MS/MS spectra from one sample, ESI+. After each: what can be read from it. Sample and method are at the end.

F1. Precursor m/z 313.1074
253.0866 999 C16H13O3+ (loss of C2H4O2)
254.0903 266
133.1019 102 C10H13+
131.0845 75
107.0860 74 C8H11+
105.0678 67
93.0719 61
109.1011 61
267.1035 57 C17H15O3+ (loss of CH2O2)
149.1319 53
275.1996 52
147.1165 49
91.0567 48
119.0869 46
97.0641 44
207.0821 43 C15H11O+
185.1325 42
163.1111 40
173.1291 40
287.1140 39
95.0855 39
179.0831 38
121.1000 36
137.0977 36
149.0967 35
177.1267 35
180.0879 34
145.1008 34
Assignment: C18H17O5+; most likely C18H16O5 as [M+H]+. No structure assigned. tR 283 s.

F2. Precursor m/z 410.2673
238.2535 999 C16H32N+
256.2635 328 C16H34NO+
239.2563 178
336.2315 90 C16H35NO4P+ (loss of C3H6O2)
155.0118 88 C3H8O5P+
410.2648 74 precursor
257.2643 45
392.2570 36
119.0865 33
Assignment: Lipid LPE O-14:1 (C19H40NO6P, [M+H]+); chains and positions are not fixed. tR 360 s.

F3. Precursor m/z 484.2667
299.2585 999 C18H35O3+
300.2644 233
155.0105 183 C3H8O5P+
98.9842 122 H4O4P+
312.2524 121
88.0404 90 C3H6NO2+
379.2244 70 C18H36O6P+
95.0873 66
173.0188 61
295.1596 58
121.0665 54
297.2416 49
147.0813 48 C10H11O+
123.0438 47 C7H7O2+
481.2425 47
106.0520 45
123.1186 41
93.0660 37
301.2624 36
125.1330 35
Assignment: The ion is C21H43NO9P+. Class: Glycerophospholipids. tR 361 s.

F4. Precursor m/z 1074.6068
1074.6099 999 precursor
701.4036 285
961.5261 220
962.5292 181 C52H76N5O10S+
588.3174 138
589.3325 126
489.2509 104
342.1849 91
560.3159 72
1010.6036 70
702.4062 70
848.4282 66
1046.6118 63 C55H84N9O9S+ (loss of CO)
963.5413 60
374.2075 58
490.2532 52
195.1042 45
849.4384 45
261.1268 43
934.5473 41
245.1217 41
360.1908 40
784.4285 40
620.3411 38
897.5659 37
519.2424 36
814.5012 36
341.1419 35
Assignment: C56H84N9O10S+; most likely C56H83N9O10S as [M+H]+. No structure assigned. Class: Carboxylic acids and derivatives. tR 361 s.
Candidates for C56H83N9O10S [M+H]+, with the chance of each: CCC(C)C1N=C(O)C(CC(C)C)N=C(O)C(CC[S+](C)[O-])N=C(O)C(C(C)CC)N=C(O)C(C(C)C)N=C(O)C(Cc2ccccc2)N=C(O)C(Cc2ccccc2)N=C(O)C2CCCN2C(=O)C2CCCN2C1=O, p=0.49; Cyclolinopeptide C, CCC(C)C1NC(=O)C(CC[S+](C)[O-])NC(=O)C(C(C)CC)NC(=O)C(C(C)C)NC(=O)C(Cc2ccccc2)NC(=O)C(Cc2ccccc2)NC(=O)C2CCCN2C(=O)C2CCCN2C(=O)C(C(C)CC)NC1=O, p=0.18; something else, p=0.33

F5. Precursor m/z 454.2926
313.2748 999 C19H37O3+
397.2016 356
314.2795 181
282.2789 163 C18H36NO+
398.2004 101
149.0972 66 C10H13O+
237.1107 58
209.0780 57
155.0105 54 C3H8O5P+
95.0865 53 C7H11+
123.0393 49
335.2017 47
351.1890 46
101.0587 41
195.1072 41
121.0604 40
324.1854 40
97.1023 39
Assignment: lysophosphatidylethanolamine; LPE 16:0; C21H44NO7P; [M+H]+. The spectrum gives chain length, not branching or attachment site. tR 387 s.

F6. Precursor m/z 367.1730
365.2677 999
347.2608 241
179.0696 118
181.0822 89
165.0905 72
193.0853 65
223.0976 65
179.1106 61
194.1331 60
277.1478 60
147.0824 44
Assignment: Not annotated. tR 398 s.

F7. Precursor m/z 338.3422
135.1170 999 C10H15+
83.0862 988 C6H11+
97.1014 937 C7H13+
121.1014 856 C9H13+
107.0854 780 C8H11+
338.3422 739 precursor
95.0864 717 C7H11+
149.1322 692 C11H17+
114.0920 667 C6H12NO+
100.0762 662 C5H10NO+
125.0966 601 C8H13O+
111.0807 542 C7H11O+
109.1011 539 C8H13+
97.0646 493 C6H9O+
303.3053 475 C22H39+ (loss of H2O + NH3)
93.0704 474 C7H9+
81.0706 458 C6H9+
128.1073 440 C7H14NO+
111.1178 414 C8H15+
321.3157 383 C22H41O+ (loss of NH3)
163.1482 363 C12H19+
69.0705 358 C5H9+
139.1120 352 C9H15O+
86.0603 262 C4H8NO+
153.1290 262
85.1013 259 C6H13+
142.1229 249 C8H16NO+
167.1431 225 C11H19O+
Assignment: The ion is C22H44NO+. tR 547 s.

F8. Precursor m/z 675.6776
338.3417 999 C22H44NO+
321.3146 295 C22H41O+
339.3436 243
303.3044 181 C22H39+
322.3183 89
149.1316 53
97.1012 48 C7H13+
142.1229 45 C8H16NO+
135.1169 45 C10H15+
121.1009 44 C9H13+
111.1175 43 C8H15+
95.0858 41 C7H11+
282.2786 40 C18H36NO+
114.0904 38
254.2507 38
125.0960 38
304.3075 37
163.1495 34
177.1632 33
111.0802 33
125.1339 33
128.1080 30
Assignment: The ion is C44H87N2O2+. Class: Fatty Acyls. tR 549 s.

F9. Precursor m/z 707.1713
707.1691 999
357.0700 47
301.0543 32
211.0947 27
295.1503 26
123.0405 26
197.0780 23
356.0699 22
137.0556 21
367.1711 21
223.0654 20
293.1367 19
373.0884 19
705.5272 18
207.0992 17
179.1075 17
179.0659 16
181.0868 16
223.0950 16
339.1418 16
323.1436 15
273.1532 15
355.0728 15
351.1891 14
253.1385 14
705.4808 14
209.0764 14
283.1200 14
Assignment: No annotation. tR 563 s.

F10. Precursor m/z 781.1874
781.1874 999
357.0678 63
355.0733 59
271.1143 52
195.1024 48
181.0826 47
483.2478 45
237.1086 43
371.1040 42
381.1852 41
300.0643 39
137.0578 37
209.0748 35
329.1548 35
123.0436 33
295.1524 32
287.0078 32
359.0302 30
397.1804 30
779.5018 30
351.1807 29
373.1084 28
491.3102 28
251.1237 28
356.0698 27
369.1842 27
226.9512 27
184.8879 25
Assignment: Not annotated. tR 589 s.

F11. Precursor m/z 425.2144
237.1093 999 C11H18NaO4+
195.0997 492 C9H16NaO3+
123.0423 485 C5H8NaO2+
179.0686 476 C8H12NaO3+
295.1518 321 C14H24NaO5+
425.2143 297 precursor
181.0827 259
423.2360 202
193.0836 186 C9H14NaO3+
235.1322 184 C12H20NaO3+
251.1284 183 C14H19O4+
223.0944 174 C10H16NaO4+
238.1129 173
137.0588 169
197.0802 162
255.1229 158 C13H19O5+
177.0876 157
253.1374 157
293.1392 152
121.0611 148
365.1920 146
277.1416 143 C14H22NaO4+
235.0954 141 C11H16NaO4+
423.1987 140
239.0879 136
367.1709 129
221.1173 124 C13H17O3+
179.1035 116
Assignment: C20H34NaO8+; most likely C20H34O8 as [M+Na]+. No structure assigned. tR 624 s.

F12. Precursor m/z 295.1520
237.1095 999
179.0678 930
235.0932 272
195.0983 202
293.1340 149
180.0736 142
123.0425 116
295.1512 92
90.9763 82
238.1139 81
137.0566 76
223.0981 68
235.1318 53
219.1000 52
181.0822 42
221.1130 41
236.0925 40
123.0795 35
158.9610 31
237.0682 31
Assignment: No confident match or formula. tR 637 s.

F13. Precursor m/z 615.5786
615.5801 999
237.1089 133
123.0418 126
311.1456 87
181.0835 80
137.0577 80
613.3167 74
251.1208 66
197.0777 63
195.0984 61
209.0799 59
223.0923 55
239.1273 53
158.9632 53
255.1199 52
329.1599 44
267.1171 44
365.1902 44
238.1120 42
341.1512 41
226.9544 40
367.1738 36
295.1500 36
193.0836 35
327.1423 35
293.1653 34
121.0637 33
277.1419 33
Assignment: No confident match or formula. tR 686 s.

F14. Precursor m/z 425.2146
237.1098 999 C11H18NaO4+
179.0680 537 C8H12NaO3+
295.1511 403 C14H24NaO5+
123.0423 377 C5H8NaO2+
195.0992 334 C9H16NaO3+
425.2175 298 precursor
181.0831 291 C8H14NaO3+
193.0839 282 C9H14NaO3+
423.2356 269
251.1262 198 C12H20NaO4+
163.0721 178
137.0570 178 C6H10NaO2+
177.0893 177 C9H14NaO2+
209.0781 173 C9H14NaO4+
235.1310 165 C12H20NaO3+
223.0948 162 C10H16NaO4+
238.1128 156
293.1334 154
239.0860 148
365.1932 145 C18H30NaO6+ (loss of C2H4O2)
423.2042 145
251.0907 140 C11H16NaO5+
221.1155 124 C11H18NaO3+
255.1189 110
267.1190 108
121.0628 107 C6H10NaO+
197.0792 103 C8H14NaO4+
351.1785 102 C17H28NaO6+ (loss of C3H6O2)
Assignment: C20H34NaO8+; most likely C20H34O8 as [M+Na]+. No structure assigned. tR 686 s.

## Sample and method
Species: Ceratotherium simum simum
Instrument: maXis
Preparation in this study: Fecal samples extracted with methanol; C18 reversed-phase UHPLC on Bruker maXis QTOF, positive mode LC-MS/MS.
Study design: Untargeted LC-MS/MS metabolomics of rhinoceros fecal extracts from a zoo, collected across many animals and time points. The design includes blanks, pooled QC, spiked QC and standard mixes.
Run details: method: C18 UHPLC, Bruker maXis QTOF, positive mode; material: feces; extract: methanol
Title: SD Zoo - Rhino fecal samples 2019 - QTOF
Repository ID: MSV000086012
